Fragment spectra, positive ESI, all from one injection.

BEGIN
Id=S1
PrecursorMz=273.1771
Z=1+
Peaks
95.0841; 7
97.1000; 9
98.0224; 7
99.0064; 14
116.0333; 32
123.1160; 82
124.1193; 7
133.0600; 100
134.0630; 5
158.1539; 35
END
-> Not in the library, but it fragments like Asn-C12:0 (CCCCCCCCCCCC(=O)NC(CC(N)=O)C(=O)O) offset by -42.0470 = -C3H6. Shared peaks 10, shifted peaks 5. Ion C13H25N2O4+, neutral C13H24N2O4. The link is tentative. Observed at 405 s.
Fragment ions: 95.0841 = C7H11+ (C6H14N2O4 lost); 97.1000 = C7H13+ (C6H12N2O4 lost); 98.0224 = C4H4NO2+ (C9H21NO2 lost); 99.0064 = C4H3O3+ (C9H22N2O lost); 116.0333 = C4H6NO3+ (C9H19NO lost); 123.1160 = C9H15+ (C4H10N2O4 lost); 133.0600 = C4H9N2O3+ (C9H16O lost); 158.1539 = C9H20NO+ (C4H5NO3 lost)

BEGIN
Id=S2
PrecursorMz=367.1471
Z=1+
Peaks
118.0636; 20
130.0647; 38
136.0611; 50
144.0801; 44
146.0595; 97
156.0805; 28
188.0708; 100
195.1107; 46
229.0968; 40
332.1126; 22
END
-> Level 3: C17H22N2O7 | [M+H]+ | 1-beta-D-Glucopyranosyl-L-tryptophan or isomer | NC(Cc1cn(C2OC(CO)C(O)C(O)C2O)c2ccccc12)C(=O)O. Belongs to Nucleosides, nucleotides, and analogues / Nucleoside and nucleotide analogues. Observed at 99 s.
Fragment ions: 118.0636 = C8H8N+; 130.0647 = C9H8N+; 144.0801 = C10H10N+; 146.0595 = C9H8NO+; 156.0805 = C11H10N+; 188.0708 = C11H10NO2+ (C6H13NO5 lost); 229.0968 = C13H13N2O2+ (C4H10O5 lost); 332.1126 = C17H18NO6+ (H2O + NH3 lost)

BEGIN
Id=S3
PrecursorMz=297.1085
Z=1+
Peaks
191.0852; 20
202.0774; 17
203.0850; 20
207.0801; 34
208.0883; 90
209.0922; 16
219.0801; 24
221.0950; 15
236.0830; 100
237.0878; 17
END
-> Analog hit: xenofuranone | COC1=C(c2ccccc2)C(Cc2ccccc2)OC1=O | [M+H]+ | delta +15.9949 | +O. 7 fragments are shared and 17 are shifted. Formula C18H16O4, [M+H]+. Reads as an extra oxygen (hydroxylated or oxidized form). Treat the relationship as a lead only. Observed at 479 s.
Fragment ions: 191.0852 = C15H11+ (C3H6O4 lost); 203.0850 = C16H11+ (C2H6O4 lost); 207.0801 = C15H11O+ (C3H6O3 lost); 219.0801 = C16H11O+ (C2H6O3 lost); 221.0950 = C16H13O+ (C2H4O3 lost)

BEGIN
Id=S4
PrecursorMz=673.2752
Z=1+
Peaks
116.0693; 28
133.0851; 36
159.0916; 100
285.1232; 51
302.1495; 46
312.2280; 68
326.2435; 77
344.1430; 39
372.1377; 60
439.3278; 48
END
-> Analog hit: xeneprotide A | CC1OC(=O)C2CCCN2C(=O)C(Cc2c[nH]c3ccccc23)NC(=O)C(Cc2c[nH]c3ccccc23)NC(=O)C1NC(=O)Cc1ccccc1 | [M+H]+ | delta -16.0313 | -CH4. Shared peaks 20, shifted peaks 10. Likely C38H36N6O6, observed as [M+H]+. Treat the relationship as a lead only. Observed at 487 s.
Fragment ions: 116.0693 = C5H10NO2+; 159.0916 = C10H11N2+; 344.1430 = C26H18N+

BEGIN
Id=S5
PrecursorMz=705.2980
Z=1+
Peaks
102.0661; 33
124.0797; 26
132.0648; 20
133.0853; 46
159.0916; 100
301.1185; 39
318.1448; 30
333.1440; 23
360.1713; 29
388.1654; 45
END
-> Level 3: related to the [M+H]+ ion of xeneprotide A, CC1OC(=O)C2CCCN2C(=O)C(Cc2c[nH]c3ccccc23)NC(=O)C(Cc2c[nH]c3ccccc23)NC(=O)C1NC(=O)Cc1ccccc1, with +O (+15.9949 Da). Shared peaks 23, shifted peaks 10. Ion C39H41N6O7+, neutral C39H40N6O7. The formula is firmer than the structure. Observed at 493 s.
Fragment ions: 132.0648 = C5H10NO3+; 159.0916 = C10H11N2+

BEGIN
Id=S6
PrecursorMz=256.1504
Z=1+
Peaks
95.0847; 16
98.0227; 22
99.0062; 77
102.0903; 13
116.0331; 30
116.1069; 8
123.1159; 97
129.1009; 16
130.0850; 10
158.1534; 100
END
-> Ion C13H22NO4+, likely [M+H]+ of C13H21NO4; structure open. (p = 0.90). Observed at 405 s.
Fragment ions: 95.0847 = C7H11+ (C6H11NO4 lost); 98.0227 = C4H4NO2+ (C9H18O2 lost); 99.0062 = C4H3O3+ (C9H19NO lost); 102.0903 = C5H12NO+ (C8H10O3 lost); 116.0331 = C4H6NO3+ (C9H16O lost); 116.1069 = C6H14NO+ (C7H8O3 lost); 123.1159 = C9H15+ (C4H7NO4 lost); 130.0850 = C6H12NO2+ (C7H10O2 lost); 158.1534 = C9H20NO+ (C4H2O3 lost)

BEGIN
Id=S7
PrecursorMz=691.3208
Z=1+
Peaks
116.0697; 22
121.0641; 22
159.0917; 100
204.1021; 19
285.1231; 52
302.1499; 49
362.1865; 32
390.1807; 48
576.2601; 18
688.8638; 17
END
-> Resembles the [M+H]+ spectrum of xeneprotide A (CC1OC(=O)C2CCCN2C(=O)C(Cc2c[nH]c3ccccc23)NC(=O)C(Cc2c[nH]c3ccccc23)NC(=O)C1NC(=O)Cc1ccccc1, m/z 689.3082); the precursor differs by +H2. (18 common, 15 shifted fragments) Formula C39H42N6O6, [M+H]+. Likely change: two more hydrogens (a reduced form). The link is tentative. Observed at 534 s.
Fragment ions: 116.0697 = C5H10NO2+; 159.0917 = C10H11N2+; 204.1021 = C12H14NO2+; 576.2601 = C34H34N5O4+ (C5H9NO2 lost)

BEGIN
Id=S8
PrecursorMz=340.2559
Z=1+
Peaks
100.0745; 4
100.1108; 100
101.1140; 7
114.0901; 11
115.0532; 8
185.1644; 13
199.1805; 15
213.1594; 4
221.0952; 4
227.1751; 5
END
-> Composition C18H34N3O3+; not identified further. May be an in-source fragment. (p = 0.91). Observed at 453 s.
Fragment ions: 100.0745 = C5H10NO+; 100.1108 = C6H14N+; 114.0901 = C6H12NO+; 115.0532 = C9H7+; 185.1644 = C10H21N2O+ (C8H13NO2 lost); 199.1805 = C11H23N2O+ (C7H11NO2 lost); 227.1751 = C12H23N2O2+ (C6H11NO lost)

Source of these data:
Species: Photorhabdus or Xenorhabdus
Instrument: impact
Preparation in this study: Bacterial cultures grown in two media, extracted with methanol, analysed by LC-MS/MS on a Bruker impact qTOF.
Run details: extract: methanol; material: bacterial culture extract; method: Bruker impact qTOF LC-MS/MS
Title: PhotoXeno Thai screen
Tags: Thailand, Bacteria, Xenorhabdus, Photorhabdus
MassIVE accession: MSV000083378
